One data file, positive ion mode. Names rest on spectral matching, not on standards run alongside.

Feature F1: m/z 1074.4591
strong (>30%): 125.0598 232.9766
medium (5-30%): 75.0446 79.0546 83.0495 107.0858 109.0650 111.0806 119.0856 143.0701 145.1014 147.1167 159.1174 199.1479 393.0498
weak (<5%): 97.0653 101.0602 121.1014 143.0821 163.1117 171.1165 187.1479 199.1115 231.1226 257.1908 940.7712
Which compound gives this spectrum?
[M+NH4]+, C52H74Cl2O18, CCc1c(Cl)c(O)c(Cl)c(O)c1C(=O)OC1C(C)OC(OCC2=CC=CCC(O)C(C)=CC(CC)C(OC3OC(C)(C)C(OC(=O)C(C)C)C(O)C3O)C(C)=CC(C)=CCC(C(C)O)OC2=O)C(OC)C1O, Fidaxomicin [level 2] A positional isomer or stereoisomer could give the same spectrum. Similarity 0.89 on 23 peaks. Elutes at 9.8 min.
Annotated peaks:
- 393.0498 C16H19Cl2O7+
- 257.1908 C18H25O+
- 232.9766 C9H7Cl2O3+
- 231.1226 C11H19O5+
- 199.1479 C15H19+
- 187.1479 C14H19+
- 171.1165 C13H15+
- 163.1117 C11H15O+
- 159.1174 C12H15+
- 147.1167 C11H15+
- 145.1014 C11H13+
- 143.0701 C7H11O3+
- 125.0598 C7H9O2+
- 121.1014 C9H13+
- 119.0856 C9H11+
- 111.0806 C7H11O+
- 109.0650 C7H9O+
- 107.0858 C8H11+
- 101.0602 C5H9O2+
- 97.0653 C6H9O+
- 83.0495 C5H7O+
- 79.0546 C6H7+
- 75.0446 C3H7O2+

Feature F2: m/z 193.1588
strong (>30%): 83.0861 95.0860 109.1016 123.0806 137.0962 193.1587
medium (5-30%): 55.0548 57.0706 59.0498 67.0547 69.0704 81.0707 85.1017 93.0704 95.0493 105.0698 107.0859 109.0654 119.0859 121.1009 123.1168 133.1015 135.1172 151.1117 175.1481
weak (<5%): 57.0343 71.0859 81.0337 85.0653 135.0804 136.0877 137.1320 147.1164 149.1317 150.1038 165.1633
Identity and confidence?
Likely formula C13H20O ([M+H]+, ion C13H21O+). Elutes at 9.8 min.
Annotated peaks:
- 193.1587 C13H21O+ (precursor)
- 175.1481 C13H19+ loss of H2O
- 151.1117 C10H15O+ loss of C3H6
- 137.0962 C9H13O+ loss of C4H8
- 135.1172 C10H15+ loss of C3H6O
- 133.1015 C10H13+ loss of C3H8O
- 123.1168 C9H15+ loss of C4H6O
- 123.0806 C8H11O+ loss of C5H10
- 121.1009 C9H13+ loss of C4H8O
- 119.0859 C9H11+ loss of C4H10O
- 109.1016 C8H13+ loss of C5H8O
- 109.0654 C7H9O+ loss of C6H12
- 107.0859 C8H11+ loss of C5H10O
- 105.0698 C8H9+ loss of C5H12O
- 95.0860 C7H11+ loss of C6H10O
- 95.0493 C6H7O+ loss of C7H14
- 93.0704 C7H9+
- 85.1017 C6H13+
- 85.0653 C5H9O+
- 83.0861 C6H11+
- 81.0707 C6H9+
- 81.0337 C5H5O+
- 69.0704 C5H9+
- 67.0547 C5H7+
- 59.0498 C3H7O+
- 57.0706 C4H9+
- 55.0548 C4H7+
Structure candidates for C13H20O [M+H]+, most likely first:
- beta-ionone, CC(=O)C=CC1=C(C)CCCC1(C)C, p=0.29
- 2-methyl-3-(2,6,6-trimethylcyclohex-2-en-1-yl)prop-2-enal, CC(C=O)=CC1C(C)=CCCC1(C)C, p=0.04
- 3a,6-dimethyl-6a-propan-2-yl-3,4-dihydro-1H-pentalen-2-one, CC1=CCC2(C)CC(=O)CC12C(C)C, p=0.04
- CC(C)=C1CCC2(C)CC(=O)CC12C, p=0.03
- something else, p=0.60

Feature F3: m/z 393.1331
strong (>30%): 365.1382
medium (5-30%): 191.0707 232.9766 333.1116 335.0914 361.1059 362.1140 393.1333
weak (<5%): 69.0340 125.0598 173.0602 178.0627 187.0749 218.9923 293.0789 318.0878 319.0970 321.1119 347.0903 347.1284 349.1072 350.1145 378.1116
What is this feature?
The ion is C23H21O6+. Class: Isoflavonoids. Elutes at 9.8 min.
Annotated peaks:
- 393.1333 C23H21O6+ (precursor)
- 365.1382 C22H21O5+ loss of CO
- 335.0914 C20H15O5+ loss of C3H6O
- 333.1116 C21H17O4+ loss of C2H4O2
- 191.0707 C11H11O3+

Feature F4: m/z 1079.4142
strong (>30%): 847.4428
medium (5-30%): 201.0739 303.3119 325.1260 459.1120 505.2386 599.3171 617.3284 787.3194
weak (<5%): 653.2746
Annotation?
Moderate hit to Fidaxomicin, CCc1c(Cl)c(O)c(Cl)c(O)c1C(=O)OC1C(C)OC(OCC2=CC=CCC(O)C(C)=CC(CC)C(OC3OC(C)(C)C(OC(=O)C(C)C)C(O)C3O)C(C)=CC(C)=CCC(C(C)O)OC2=O)C(OC)C1O; C52H74Cl2O18 as [M+Na]+. The formula is firmer than the structure. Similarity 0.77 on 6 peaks. Elutes at 9.8 min.
Annotated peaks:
- 617.3284 C38H52Cl2NaO+
- 599.3171 C26H53ClNaO11+
- 505.2386 C34H33O4+
- 325.1260 C14H22NaO7+
- 201.0739 C7H14NaO5+

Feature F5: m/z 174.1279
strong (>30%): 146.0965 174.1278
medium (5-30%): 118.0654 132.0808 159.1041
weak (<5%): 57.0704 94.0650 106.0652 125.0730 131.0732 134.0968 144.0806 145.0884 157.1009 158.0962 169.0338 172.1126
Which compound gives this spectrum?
[M+H]+ of C12H15N. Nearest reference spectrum 2,2,4-Trimethyl-1,2-dihydroquinoline, CC1=CC(C)(C)Nc2ccccc21; the fit is partial, so an isomer is as likely. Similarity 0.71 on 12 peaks. Elutes at 9.9 min.
Annotated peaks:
- 174.1278 C12H16N+ (precursor)
- 159.1041 C11H13N+•
- 158.0962 C11H12N+ loss of CH4
- 157.1009 C12H13+ loss of NH3
- 146.0965 C10H12N+ loss of C2H4
- 145.0884 C10H11N+•
- 144.0806 C10H10N+ loss of C2H6
- 132.0808 C9H10N+ loss of C3H6
- 118.0654 C8H8N+ loss of C4H8
- 106.0652 C7H8N+ loss of C5H8
- 57.0704 C4H9+

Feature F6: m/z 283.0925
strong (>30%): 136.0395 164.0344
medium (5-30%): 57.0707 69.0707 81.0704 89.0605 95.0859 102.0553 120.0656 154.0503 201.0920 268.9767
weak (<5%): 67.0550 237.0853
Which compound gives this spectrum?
Likely formula C12H14N2O6 ([M+H]+, ion C12H15N2O6+). Elutes at 9.9 min.
Annotated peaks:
- 164.0344 C8H6NO3+
- 154.0503 C7H8NO3+
- 136.0395 C7H6NO2+
- 120.0656 C4H10NO3+
- 102.0553 C4H8NO2+
- 95.0859 C7H11+
- 89.0605 C4H9O2+
- 81.0704 C6H9+
- 69.0707 C5H9+
- 67.0550 C5H7+
- 57.0707 C4H9+
Structure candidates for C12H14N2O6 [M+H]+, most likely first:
- N-(3-formamido-2-hydroxybenzoyl)-l-threonine, CC(O)C(NC(=O)c1cccc(NC=O)c1O)C(=O)O, p=0.53
- CC(OC(=O)c1cccc(NC=O)c1O)C(N)C(=O)O (in silico), p=0.04
- COC(=O)C(CO)NC(=O)c1cccc(NC=O)c1O, p=0.04
- something else, p=0.39

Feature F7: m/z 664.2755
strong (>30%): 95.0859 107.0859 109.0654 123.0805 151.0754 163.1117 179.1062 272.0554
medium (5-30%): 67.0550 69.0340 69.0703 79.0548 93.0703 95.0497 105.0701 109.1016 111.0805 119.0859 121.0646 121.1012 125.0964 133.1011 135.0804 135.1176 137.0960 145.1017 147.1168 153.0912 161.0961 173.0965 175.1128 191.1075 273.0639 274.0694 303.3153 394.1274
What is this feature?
The ion is C36H42NO11+. Elutes at 9.9 min.
Annotated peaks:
- 394.1274 C19H22O9+•
- 272.0554 C14H10NO5+
- 191.1075 C12H15O2+
- 179.1062 C11H15O2+
- 175.1128 C12H15O+
- 173.0965 C12H13O+
- 163.1117 C11H15O+
- 161.0961 C11H13O+
- 153.0912 C9H13O2+
- 151.0754 C9H11O2+
- 147.1168 C11H15+
- 145.1017 C11H13+
- 137.0960 C9H13O+
- 135.1176 C10H15+
- 135.0804 C9H11O+
- 133.1011 C10H13+
- 125.0964 C8H13O+
- 123.0805 C8H11O+
- 121.1012 C9H13+
- 121.0646 C8H9O+
- 119.0859 C9H11+
- 111.0805 C7H11O+
- 109.1016 C8H13+
- 109.0654 C7H9O+
- 107.0859 C8H11+
- 105.0701 C8H9+
- 95.0859 C7H11+
- 95.0497 C6H7O+
- 93.0703 C7H9+
- 79.0548 C6H7+
- 69.0703 C5H9+
- 69.0340 C4H5O+
- 67.0550 C5H7+

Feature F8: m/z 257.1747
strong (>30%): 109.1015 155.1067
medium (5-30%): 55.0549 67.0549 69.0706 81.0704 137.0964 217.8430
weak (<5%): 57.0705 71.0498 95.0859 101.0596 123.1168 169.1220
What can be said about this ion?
Likely formula C14H24O4 ([M+H]+, ion C14H25O4+). Elutes at 9.9 min.
Annotated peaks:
- 155.1067 C9H15O2+
- 137.0964 C9H13O+
- 109.1015 C8H13+
- 81.0704 C6H9+
- 69.0706 C5H9+
- 67.0549 C5H7+
- 55.0549 C4H7+

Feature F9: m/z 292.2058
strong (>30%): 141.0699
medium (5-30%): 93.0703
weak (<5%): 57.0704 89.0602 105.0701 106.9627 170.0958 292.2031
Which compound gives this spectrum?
The ion is C21H26N+. Elutes at 10.0 min.
Annotated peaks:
- 292.2031 C21H26N+ (precursor)
- 141.0699 C11H9+
- 93.0703 C7H9+

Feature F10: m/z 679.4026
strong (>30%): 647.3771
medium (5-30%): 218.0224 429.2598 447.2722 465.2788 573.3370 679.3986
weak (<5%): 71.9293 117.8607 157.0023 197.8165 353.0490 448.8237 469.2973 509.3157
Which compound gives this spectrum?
Likely formula C35H60O11 ([M+Na]+, ion C35H60NaO11+). Class: Fatty Acyls. Elutes at 10.0 min.
Annotated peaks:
- 679.3986 C35H60NaO11+ (precursor)
- 647.3771 C34H56NaO10+ loss of CH4O
- 447.2722 C24H40NaO6+
Structure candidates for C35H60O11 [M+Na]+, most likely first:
- Monensin B, COC(C(C)C(=O)O)C(C)C1OC2(CCC(C)(C3CCC(C)(C4OC(C5OC(O)(CO)C(C)CC5C)CC4C)O3)O2)CC(O)C1C, p=0.51
- COC(C(C)C(=O)O)C(C)C1OC2(CCC(C)(C3CCC(C)(C4OC(C5OC(C)(O)C(C)CC5C)CC4(C)O)O3)O2)CC(O)C1C (in silico), p=0.03
- something else, p=0.46

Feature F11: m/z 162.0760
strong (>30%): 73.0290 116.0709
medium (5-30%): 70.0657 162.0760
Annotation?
The ion is C6H12NO4+. Elutes at 10.2 min.
Annotated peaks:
- 162.0760 C6H12NO4+ (precursor)
- 116.0709 C5H10NO2+ loss of CH2O2
- 73.0290 C3H5O2+ loss of C3H7NO2
- 70.0657 C4H8N+ loss of C2H4O4

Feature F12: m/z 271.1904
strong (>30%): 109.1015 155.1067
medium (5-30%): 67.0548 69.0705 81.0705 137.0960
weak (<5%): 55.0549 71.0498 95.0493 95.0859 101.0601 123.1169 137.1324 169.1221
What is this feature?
Likely formula C15H26O4 ([M+H]+, ion C15H27O4+). Elutes at 10.2 min.
Annotated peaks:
- 155.1067 C9H15O2+
- 137.0960 C9H13O+
- 109.1015 C8H13+
- 81.0705 C6H9+
- 69.0705 C5H9+
- 67.0548 C5H7+
- 55.0549 C4H7+

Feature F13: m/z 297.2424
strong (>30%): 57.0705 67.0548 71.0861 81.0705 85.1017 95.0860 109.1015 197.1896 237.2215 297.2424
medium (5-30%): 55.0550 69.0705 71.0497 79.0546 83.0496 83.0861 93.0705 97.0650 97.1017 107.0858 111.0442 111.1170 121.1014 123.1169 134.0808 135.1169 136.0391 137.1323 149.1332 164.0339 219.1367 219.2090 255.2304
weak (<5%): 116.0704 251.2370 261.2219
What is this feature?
The ion is C18H33O3+. Elutes at 10.3 min.
Annotated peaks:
- 297.2424 C18H33O3+ (precursor)
- 251.2370 C17H31O+ loss of CH2O2
- 237.2215 C16H29O+ loss of C2H4O2
- 197.1896 C13H25O+
- 149.1332 C11H17+
- 137.1323 C10H17+
- 135.1169 C10H15+
- 123.1169 C9H15+
- 121.1014 C9H13+
- 111.1170 C8H15+
- 111.0442 C6H7O2+
- 109.1015 C8H13+
- 107.0858 C8H11+
- 97.1017 C7H13+
- 97.0650 C6H9O+
- 95.0860 C7H11+
- 93.0705 C7H9+
- 85.1017 C6H13+
- 83.0861 C6H11+
- 83.0496 C5H7O+
- 81.0705 C6H9+
- 79.0546 C6H7+
- 71.0861 C5H11+
- 71.0497 C4H7O+
- 69.0705 C5H9+
- 67.0548 C5H7+
- 57.0705 C4H9+
- 55.0550 C4H7+

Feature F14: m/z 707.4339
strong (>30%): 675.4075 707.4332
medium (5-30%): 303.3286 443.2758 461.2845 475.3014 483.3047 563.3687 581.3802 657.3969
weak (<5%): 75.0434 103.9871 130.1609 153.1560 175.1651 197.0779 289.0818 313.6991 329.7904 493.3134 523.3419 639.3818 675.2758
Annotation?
Likely formula C37H64O11 ([M+Na]+, ion C37H64NaO11+). Elutes at 10.3 min.
Annotated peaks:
- 707.4332 C37H64NaO11+ (precursor)
- 675.4075 C36H60NaO10+ loss of CH4O
Structure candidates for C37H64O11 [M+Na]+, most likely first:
- CCC1(C2OC(C3OC(CO)(OC)C(C)CC3C)CC2C)CCC(C2(C)CCC3(CC(O)C(C)C(C(C)C(OC)C(C)C(=O)O)O3)O2)O1, p=0.30
- CCC1(C2OC(C3OC(O)(CO)C(C)CC3C)CC2C)CCC(C2(C)CCC3(CC(O)C(C)C(C(C)C(OC)C(C)C(=O)OC)O3)O2)O1, p=0.10
- CCC1(C2CCC(CC)(C3OC(C4OC(O)(CO)C(C)CC4C)CC3C)O2)CCC2(CC(O)C(C)C(C(C)C(OC)C(C)C(=O)O)O2)O1, p=0.05
- CCC1(C2OC(C3OC(O)(CO)C(C)CC3C)CC2C)CCC(C2(C)CCC3(CC(OC)C(C)C(C(C)C(OC)C(C)C(=O)O)O3)O2)O1, p=0.05
- something else, p=0.50

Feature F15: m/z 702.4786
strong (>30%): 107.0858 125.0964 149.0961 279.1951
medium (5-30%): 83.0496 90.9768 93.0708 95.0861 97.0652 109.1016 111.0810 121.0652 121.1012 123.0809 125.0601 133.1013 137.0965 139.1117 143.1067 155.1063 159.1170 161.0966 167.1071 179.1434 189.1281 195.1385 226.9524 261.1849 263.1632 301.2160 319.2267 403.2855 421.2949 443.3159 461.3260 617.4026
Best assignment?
Likely formula C37H64O11 ([M+NH4]+, ion C37H68NO11+). Class: Fatty Acyls. Elutes at 10.3 min.
Annotated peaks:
- 421.2949 C25H41O5+
- 319.2267 C20H31O3+
- 301.2160 C20H29O2+
- 279.1951 C17H27O3+
- 261.1849 C17H25O2+
- 195.1385 C12H19O2+
- 189.1281 C13H17O+
- 179.1434 C12H19O+
- 167.1071 C10H15O2+
- 161.0966 C11H13O+
- 159.1170 C12H15+
- 155.1063 C9H15O2+
- 149.0961 C10H13O+
- 143.1067 C8H15O2+
- 139.1117 C9H15O+
- 137.0965 C9H13O+
- 133.1013 C10H13+
- 125.0964 C8H13O+
- 125.0601 C7H9O2+
- 123.0809 C8H11O+
- 121.1012 C9H13+
- 121.0652 C8H9O+
- 111.0810 C7H11O+
- 109.1016 C8H13+
- 107.0858 C8H11+
- 97.0652 C6H9O+
- 95.0861 C7H11+
- 93.0708 C7H9+
- 83.0496 C5H7O+
Structure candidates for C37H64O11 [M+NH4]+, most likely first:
- CCC1(C2OC(C3OC(O)(CO)C(C)CC3C)CC2C)CCC(C2(C)CCC3(CC(O)C(C)C(C(C)C(OC)C(C)C(=O)OC)O3)O2)O1, p=0.12
- CCC1(C2OC(C3OC(CO)(OC)C(C)CC3C)CC2C)CCC(C2(C)CCC3(CC(O)C(C)C(C(C)C(OC)C(C)C(=O)O)O3)O2)O1, p=0.04
- CCC1(C2CCC(CC)(C3OC(C4OC(O)(CO)C(C)CC4C)CC3C)O2)CCC2(CC(O)C(C)C(C(C)C(OC)C(C)C(=O)O)O2)O1, p=0.03
- something else, p=0.81

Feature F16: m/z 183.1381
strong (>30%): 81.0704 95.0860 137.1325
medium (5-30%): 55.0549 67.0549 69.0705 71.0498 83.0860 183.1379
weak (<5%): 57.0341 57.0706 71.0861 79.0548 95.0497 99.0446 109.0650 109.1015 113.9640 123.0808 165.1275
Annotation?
The ion is C11H19O2+. Elutes at 10.4 min.
Annotated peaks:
- 183.1379 C11H19O2+ (precursor)
- 137.1325 C10H17+ loss of CH2O2
- 95.0860 C7H11+ loss of C4H8O2
- 83.0860 C6H11+
- 81.0704 C6H9+
- 71.0498 C4H7O+
- 69.0705 C5H9+
- 67.0549 C5H7+
- 57.0706 C4H9+
- 55.0549 C4H7+

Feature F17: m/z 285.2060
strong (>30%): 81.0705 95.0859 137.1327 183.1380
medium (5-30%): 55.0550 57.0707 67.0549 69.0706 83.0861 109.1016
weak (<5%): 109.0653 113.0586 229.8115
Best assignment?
Likely formula C16H28O4 ([M+H]+, ion C16H29O4+). Elutes at 10.4 min.
Annotated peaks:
- 183.1380 C11H19O2+
- 137.1327 C10H17+
- 109.1016 C8H13+
- 95.0859 C7H11+
- 83.0861 C6H11+
- 81.0705 C6H9+
- 69.0706 C5H9+
- 67.0549 C5H7+
- 57.0707 C4H9+
- 55.0550 C4H7+

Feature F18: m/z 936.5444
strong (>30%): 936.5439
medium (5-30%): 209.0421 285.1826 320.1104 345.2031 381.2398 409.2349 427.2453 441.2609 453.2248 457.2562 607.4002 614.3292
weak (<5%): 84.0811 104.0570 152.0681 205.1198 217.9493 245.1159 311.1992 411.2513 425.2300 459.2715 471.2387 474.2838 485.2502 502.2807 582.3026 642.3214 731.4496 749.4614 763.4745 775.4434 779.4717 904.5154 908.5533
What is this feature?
The ion is C51H79NNaO13+. Elutes at 10.4 min.
Annotated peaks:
- 936.5439 C51H79NNaO13+ (precursor)
- 908.5533 C50H79NNaO12+ loss of CO
- 763.4745 C44H68NaO9+
- 731.4496 C43H64NaO8+
- 614.3292 C32H49NNaO9+
- 607.4002 C38H55O6+
- 502.2807 C28H40NO7+
- 485.2502 C26H38NaO7+
- 474.2838 C25H41NNaO6+
- 471.2387 C27H35O7+
- 459.2715 C25H40NaO6+
- 457.2562 C25H38NaO6+
- 453.2248 C25H34NaO6+
- 441.2609 C25H38NaO5+
- 427.2453 C24H36NaO5+
- 425.2300 C24H34NaO5+
- 411.2513 C24H36NaO4+
- 409.2349 C24H34NaO4+
- 381.2398 C23H34NaO3+
- 345.2031 C19H30NaO4+
- 320.1104 C14H19NNaO6+
- 311.1992 C19H28NaO2+
- 285.1826 C17H26NaO2+
- 245.1159 C13H18NaO3+
- 209.0421 C8H10NaO5+
- 205.1198 C11H18NaO2+
- 152.0681 C6H11NNaO2+
- 84.0811 C5H10N+

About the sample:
MS platform: Q Exactive HF
Preparation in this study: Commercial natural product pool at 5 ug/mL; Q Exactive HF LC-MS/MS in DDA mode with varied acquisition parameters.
Run details: dose: 5 ug/mL; method: DDA, AGC target 1E5; material: commercial natural products pool
Title: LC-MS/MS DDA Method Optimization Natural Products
